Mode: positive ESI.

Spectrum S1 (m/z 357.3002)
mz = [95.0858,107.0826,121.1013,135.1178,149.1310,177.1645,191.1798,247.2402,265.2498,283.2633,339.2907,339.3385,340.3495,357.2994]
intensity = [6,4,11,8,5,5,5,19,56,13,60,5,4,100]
MG 18:1, C21H40O4, [M+H]+ (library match). Compound class: monoacylglycerol. RT = 167 s.
Peak formulas, by exact mass: m/z 95.0858 C7H11+; m/z 121.1013 C9H13+; m/z 177.1645 C13H21+; m/z 191.1798 C14H23+; m/z 247.2402 C18H31+; m/z 283.2633 C18H35O2+ (loss of C3H6O2); m/z 339.2907 C21H39O3+ (loss of H2O); m/z 357.2994 precursor

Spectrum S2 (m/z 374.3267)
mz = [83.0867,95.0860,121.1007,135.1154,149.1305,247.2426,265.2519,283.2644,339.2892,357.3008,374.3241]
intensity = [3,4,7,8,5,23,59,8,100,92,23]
Lipid MG 18:1 (C21H40O4, [M+NH4]+); chains and positions are not fixed. Confidence 0.91. RT = 165 s.
Peak formulas, by exact mass: m/z 95.0860 C7H11+; m/z 121.1007 C9H13+; m/z 247.2426 C18H31+; m/z 265.2519 C18H33O+; m/z 283.2644 C18H35O2+ (loss of C3H9NO2); m/z 339.2892 C21H39O3+ (loss of H2O + NH3); m/z 357.3008 C21H41O4+ (loss of NH3); m/z 374.3241 precursor

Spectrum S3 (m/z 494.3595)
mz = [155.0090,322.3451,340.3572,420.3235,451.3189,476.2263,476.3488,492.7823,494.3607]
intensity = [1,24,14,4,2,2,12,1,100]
Lipid LPE O-20:1 (C25H52NO6P, [M+H]+); chains and positions are not fixed. Confidence 0.91. RT = 226 s.
Peak formulas, by exact mass: m/z 322.3451 C22H44N+; m/z 340.3572 C22H46NO+; m/z 420.3235 C22H47NO4P+ (loss of C3H6O2); m/z 451.3189 C23H48O6P+ (loss of C2H5N); m/z 476.3488 C25H51NO5P+ (loss of H2O); m/z 494.3607 precursor

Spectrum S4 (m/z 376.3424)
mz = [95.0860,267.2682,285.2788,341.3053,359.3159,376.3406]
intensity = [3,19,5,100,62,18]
C21H46NO4+; most likely C21H42O4 as [M+NH4]+. No structure assigned. Likely class: Glycerolipids. Confidence 1.00. RT = 221 s.
Peak formulas, by exact mass: m/z 267.2682 C18H35O+; m/z 285.2788 C18H37O2+ (loss of C3H9NO2); m/z 341.3053 C21H41O3+ (loss of H2O + NH3); m/z 359.3159 C21H43O4+ (loss of NH3); m/z 376.3406 precursor

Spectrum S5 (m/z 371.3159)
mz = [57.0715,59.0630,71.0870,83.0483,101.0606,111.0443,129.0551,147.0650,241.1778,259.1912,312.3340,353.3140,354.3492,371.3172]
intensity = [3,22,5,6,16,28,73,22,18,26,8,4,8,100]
C22H43O4+; most likely C22H42O4 as [M+H]+. No structure assigned. Likely class: Fatty Acyls. Confidence 0.98. RT = 252 s.
Peak formulas, by exact mass: m/z 83.0483 C5H7O+; m/z 111.0443 C6H7O2+; m/z 129.0551 C6H9O3+; m/z 147.0650 C6H11O4+; m/z 259.1912 C14H27O4+; m/z 371.3172 precursor
Candidates for C22H42O4 [M+H]+, with the chance of each: Di(2-ethylhexyl) adipate, CCCCC(CC)COC(=O)CCCCC(=O)OCC(CC)CCCC: 0.30; Dioctyl adipate, CCCCCCCCOC(=O)CCCCC(=O)OCCCCCCCC: 0.12; bis(6-methylheptyl) hexanedioate, CC(C)CCCCCOC(=O)CCCCC(=O)OCCCCCC(C)C: 0.04; not listed: 0.54

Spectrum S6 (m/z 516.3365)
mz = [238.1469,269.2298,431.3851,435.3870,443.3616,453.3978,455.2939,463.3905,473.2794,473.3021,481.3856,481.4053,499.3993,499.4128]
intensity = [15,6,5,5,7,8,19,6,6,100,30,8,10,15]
No annotation. RT = 226 s

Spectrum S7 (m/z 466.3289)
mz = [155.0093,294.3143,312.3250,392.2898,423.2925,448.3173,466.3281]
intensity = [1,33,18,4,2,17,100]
C23H49NO6P+; most likely C23H48NO6P as [M+H]+. No structure assigned. Likely class: Glycerophospholipids. Confidence 0.98. RT = 168 s.
Peak formulas, by exact mass: m/z 294.3143 C20H40N+; m/z 312.3250 C20H42NO+; m/z 392.2898 C20H43NO4P+ (loss of C3H6O2); m/z 448.3173 C23H47NO5P+ (loss of H2O); m/z 466.3281 precursor

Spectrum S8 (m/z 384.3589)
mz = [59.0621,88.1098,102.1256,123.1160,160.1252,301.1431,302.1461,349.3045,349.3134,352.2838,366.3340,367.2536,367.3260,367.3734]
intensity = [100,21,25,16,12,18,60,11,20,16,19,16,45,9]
Not annotated. RT = 180 s

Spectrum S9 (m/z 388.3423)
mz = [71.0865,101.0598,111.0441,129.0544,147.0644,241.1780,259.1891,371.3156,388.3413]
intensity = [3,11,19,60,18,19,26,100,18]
Ion formula C22H46NO4+; adduct and structure open. Likely class: Fatty Acyls. Confidence 1.00. RT = 203 s.
Peak formulas, by exact mass: m/z 101.0598 C5H9O2+; m/z 111.0441 C6H7O2+; m/z 129.0544 C6H9O3+; m/z 147.0644 C6H11O4+; m/z 259.1891 C14H27O4+; m/z 371.3156 C22H43O4+ (loss of NH3); m/z 388.3413 precursor

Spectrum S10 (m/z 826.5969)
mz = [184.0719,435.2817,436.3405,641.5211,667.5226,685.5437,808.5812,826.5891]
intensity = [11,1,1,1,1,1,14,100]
Unknown. RT = 256 s

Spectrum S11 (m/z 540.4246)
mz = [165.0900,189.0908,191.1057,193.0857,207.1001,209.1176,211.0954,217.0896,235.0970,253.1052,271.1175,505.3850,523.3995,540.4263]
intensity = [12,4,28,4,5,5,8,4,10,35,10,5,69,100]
Ion formula probably C31H58NO6+. Confidence 0.69. RT = 198 s.
Peak formulas, by exact mass: m/z 165.0900 C10H13O2+; m/z 189.0908 C12H13O2+; m/z 191.1057 C12H15O2+; m/z 193.0857 C11H13O3+; m/z 207.1001 C12H15O3+; m/z 209.1176 C12H17O3+; m/z 211.0954 C11H15O4+; m/z 235.0970 C13H15O4+; m/z 253.1052 C13H17O5+; m/z 271.1175 C13H19O6+; m/z 505.3850 C31H53O5+ (loss of H2O + NH3); m/z 523.3995 C31H55O6+ (loss of NH3); m/z 540.4263 precursor

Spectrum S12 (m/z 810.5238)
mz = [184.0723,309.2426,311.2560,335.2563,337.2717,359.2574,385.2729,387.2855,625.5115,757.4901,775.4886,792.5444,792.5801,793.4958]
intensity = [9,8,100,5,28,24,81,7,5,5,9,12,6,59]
C44H77NO10P+; most likely C44H73O10P as [M+NH4]+. No structure assigned. Likely class: Glycerophospholipids. Confidence 0.94. RT = 266 s.
Peak formulas, by exact mass: m/z 184.0723 C5H15NO4P+; m/z 309.2426 C19H33O3+; m/z 311.2560 C19H35O3+; m/z 335.2563 C21H35O3+; m/z 337.2717 C21H37O3+; m/z 359.2574 C23H35O3+; m/z 775.4886 C44H72O9P+ (loss of H2O + NH3); m/z 793.4958 C44H74O10P+ (loss of NH3)

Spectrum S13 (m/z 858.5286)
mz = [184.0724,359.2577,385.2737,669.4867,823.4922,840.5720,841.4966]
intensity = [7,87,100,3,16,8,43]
Ion formula probably C48H77NO10P+. RT = 259 s.
Peak formulas, by exact mass: m/z 184.0724 C5H15NO4P+; m/z 359.2577 C23H35O3+; m/z 385.2737 C25H37O3+; m/z 823.4922 C48H72O9P+ (loss of H2O + NH3); m/z 841.4966 C48H74O10P+ (loss of NH3)

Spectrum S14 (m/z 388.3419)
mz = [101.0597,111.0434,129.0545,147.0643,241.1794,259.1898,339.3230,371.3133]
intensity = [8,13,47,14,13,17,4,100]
Ion formula C22H46NO4+; adduct and structure open. Confidence 1.00. RT = 253 s.
Peak formulas, by exact mass: m/z 101.0597 C5H9O2+; m/z 111.0434 C6H7O2+; m/z 129.0545 C6H9O3+; m/z 147.0643 C6H11O4+; m/z 259.1898 C14H27O4+; m/z 371.3133 C22H43O4+ (loss of NH3)

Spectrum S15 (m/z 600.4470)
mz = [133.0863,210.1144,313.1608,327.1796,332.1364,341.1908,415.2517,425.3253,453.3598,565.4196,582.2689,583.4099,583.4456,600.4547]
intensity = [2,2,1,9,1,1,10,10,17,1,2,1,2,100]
Unknown. RT = 207 s

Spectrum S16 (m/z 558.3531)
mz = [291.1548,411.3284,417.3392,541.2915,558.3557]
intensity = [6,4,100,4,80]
[M+H]+ of LPE 24:4, C29H52NO7P (rule-based lipid annotation). RT = 143 s

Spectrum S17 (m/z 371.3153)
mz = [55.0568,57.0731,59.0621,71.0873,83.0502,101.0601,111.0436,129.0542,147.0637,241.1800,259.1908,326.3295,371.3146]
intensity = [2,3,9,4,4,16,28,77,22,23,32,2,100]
Ion formula C22H43O4+; adduct and structure open. Confidence 1.00. RT = 203 s.
Peak formulas, by exact mass: m/z 101.0601 C5H9O2+; m/z 111.0436 C6H7O2+; m/z 129.0542 C6H9O3+; m/z 241.1800 C14H25O3+; m/z 259.1908 C14H27O4+; m/z 371.3146 precursor

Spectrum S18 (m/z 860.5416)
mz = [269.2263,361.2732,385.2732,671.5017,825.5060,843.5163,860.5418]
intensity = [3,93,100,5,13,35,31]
Ion formula probably C48H79NO10P+. RT = 279 s.
Peak formulas, by exact mass: m/z 361.2732 C23H37O3+; m/z 385.2732 C25H37O3+; m/z 825.5060 C48H74O9P+ (loss of H2O + NH3); m/z 843.5163 C48H76O10P+ (loss of NH3); m/z 860.5418 precursor

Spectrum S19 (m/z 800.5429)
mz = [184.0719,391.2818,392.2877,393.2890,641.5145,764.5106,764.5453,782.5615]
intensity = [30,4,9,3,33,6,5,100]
Unknown. RT = 275 s

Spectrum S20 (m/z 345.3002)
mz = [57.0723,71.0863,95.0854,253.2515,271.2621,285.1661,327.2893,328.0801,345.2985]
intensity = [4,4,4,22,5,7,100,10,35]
Ion formula C20H41O4+; adduct and structure open. Likely class: Glycerolipids. Confidence 1.00. RT = 185 s.
Peak formulas, by exact mass: m/z 253.2515 C17H33O+ (loss of C3H8O3); m/z 271.2621 C17H35O2+ (loss of C3H6O2); m/z 327.2893 C20H39O3+ (loss of H2O); m/z 345.2985 precursor

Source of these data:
Organism or sample type: Mus musculus
Study design: Macrophages from wild type and RAGE knockout mice were left untreated or exposed to BSA control, palmitate plus oleate, or conditioned media from adipocytes treated with BSA or palmitate plus oleate. The study examines how fatty acids and genotype affect macrophage lipid levels, with 4 replicates per group.
Sample metadata: material: macrophages; genotype: RAGE knockout; method: QTOF positive mode
Dataset: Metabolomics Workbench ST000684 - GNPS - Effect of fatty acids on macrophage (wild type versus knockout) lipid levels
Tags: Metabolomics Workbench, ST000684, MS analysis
